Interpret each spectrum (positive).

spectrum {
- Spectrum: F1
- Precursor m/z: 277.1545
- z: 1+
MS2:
106.065: 83 = C7H8N+
162.128: 999 = C11H16N+
188.107: 156 = C12H14NO+
204.138: 199 = C13H18NO+
214.122: 351 = C14H16NO+
218.117: 207 = C13H16NO2+
231.149: 60 = C14H19N2O+
242.117: 118 = C15H16NO2+
260.128: 710 = C15H18NO3+
261.131: 65
}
Ion C15H21N2O3+, likely [M+H]+ of C15H20N2O3; structure open. Confidence 0.95. Retention 3.8 min.

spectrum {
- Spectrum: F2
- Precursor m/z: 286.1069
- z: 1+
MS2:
143.073: 171 = C10H9N+•
187.063: 248 = C11H9NO2+•
198.091: 120 = C13H12NO+
224.107: 123 = C15H14NO+
226.086: 127 = C14H12NO2+
244.097: 856 = C14H14NO3+
250.086: 205 = C16H12NO2+
268.097: 379 = C16H14NO3+
269.100: 104
286.107: 999 = precursor
}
The ion is C16H16NO4+. Confidence 1.00. Retention 3.8 min.

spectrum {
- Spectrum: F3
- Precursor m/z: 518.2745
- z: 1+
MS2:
107.085: 271 = C8H11+
131.085: 132 = C10H11+
159.080: 114 = C11H11O+
159.117: 999 = C12H15+
161.132: 135 = C12H17+
172.088: 233 = C12H12O+•
187.112: 730 = C13H15O+
346.128: 196 = C18H20NO6+
436.212: 225 = C26H30NO5+
454.222: 294 = C26H32NO6+
}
Ion C28H40NO8+, likely [M+H]+ of C28H39NO8; structure open. Confidence 0.96. Retention 3.8 min.

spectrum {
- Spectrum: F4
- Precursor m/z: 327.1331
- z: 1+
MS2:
165.102: 115 = C9H13N2O+
210.091: 325 = C14H12NO+
222.091: 117 = C15H12NO+
239.118: 623 = C15H15N2O+
250.086: 103 = C16H12NO2+
268.097: 999 = C16H14NO3+
269.100: 98
281.128: 344 = C17H17N2O2+
285.123: 508 = C16H17N2O3+
327.132: 126 = precursor
}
Ion formula probably C18H19N2O4+. Confidence 0.79. Retention 3.8 min.

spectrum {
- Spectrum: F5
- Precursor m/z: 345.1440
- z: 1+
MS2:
210.091: 270 = C14H12NO+
228.102: 241 = C14H14NO2+
239.118: 683 = C15H15N2O+
250.086: 171 = C16H12NO2+
257.128: 305 = C15H17N2O2+
268.097: 999 = C16H14NO3+
281.128: 330 = C17H17N2O2+
285.123: 507 = C16H17N2O3+
286.107: 715 = C16H16NO4+
299.139: 457 = C17H19N2O3+
}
Ion C18H21N2O5+, likely [M+H]+ of C18H20N2O5; structure open. Confidence 0.99. Retention 3.8 min.

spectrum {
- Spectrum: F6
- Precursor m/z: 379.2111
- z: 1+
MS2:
113.060: 565 = C6H9O2+
143.070: 260 = C7H11O3+
159.117: 297 = C12H15+
173.096: 295 = C12H13O+
175.112: 999 = C12H15O+
187.112: 367 = C13H15O+
203.107: 363 = C13H15O2+
311.164: 234 = C20H23O3+
329.175: 269 = C20H25O4+
379.209: 331 = precursor
}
The ion is C21H31O6+. Confidence 1.00. Retention 3.8 min.

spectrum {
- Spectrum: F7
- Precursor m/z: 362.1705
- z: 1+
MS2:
210.091: 346 = C14H12NO+
228.102: 228 = C14H14NO2+
239.118: 611 = C15H15N2O+
257.128: 177 = C15H17N2O2+
268.097: 861 = C16H14NO3+
281.128: 548 = C17H17N2O2+
285.123: 999 = C16H17N2O3+
286.107: 553 = C16H16NO4+
299.139: 589 = C17H19N2O3+
327.134: 677 = C18H19N2O4+
}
Ion formula probably C18H24N3O5+. Confidence 0.84. Retention 3.8 min.

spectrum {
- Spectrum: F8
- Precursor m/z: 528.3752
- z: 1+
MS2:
143.118: 65 = C7H15N2O+
171.113: 294 = C8H15N2O2+
199.180: 342 = C11H23N2O+
203.139: 151 = C9H19N2O3+
227.175: 999 = C12H23N2O2+
228.179: 66
281.222: 59 = C16H29N2O2+
284.197: 72 = C14H26N3O3+
302.207: 120 = C14H28N3O4+
326.244: 265 = C17H32N3O3+
}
Ion C26H50N5O6+, likely [M+H]+ of C26H49N5O6; structure open. Confidence 0.99. Retention 3.8 min.

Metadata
Source: Streptomyces sp.
Mass spectrometer: Q Exactive
This injection: extract: methanol; time: 14 days; medium: ISP-2 agar; material: culture extract; method: C18 reversed phase, positive mode DDA, Q Exactive
Data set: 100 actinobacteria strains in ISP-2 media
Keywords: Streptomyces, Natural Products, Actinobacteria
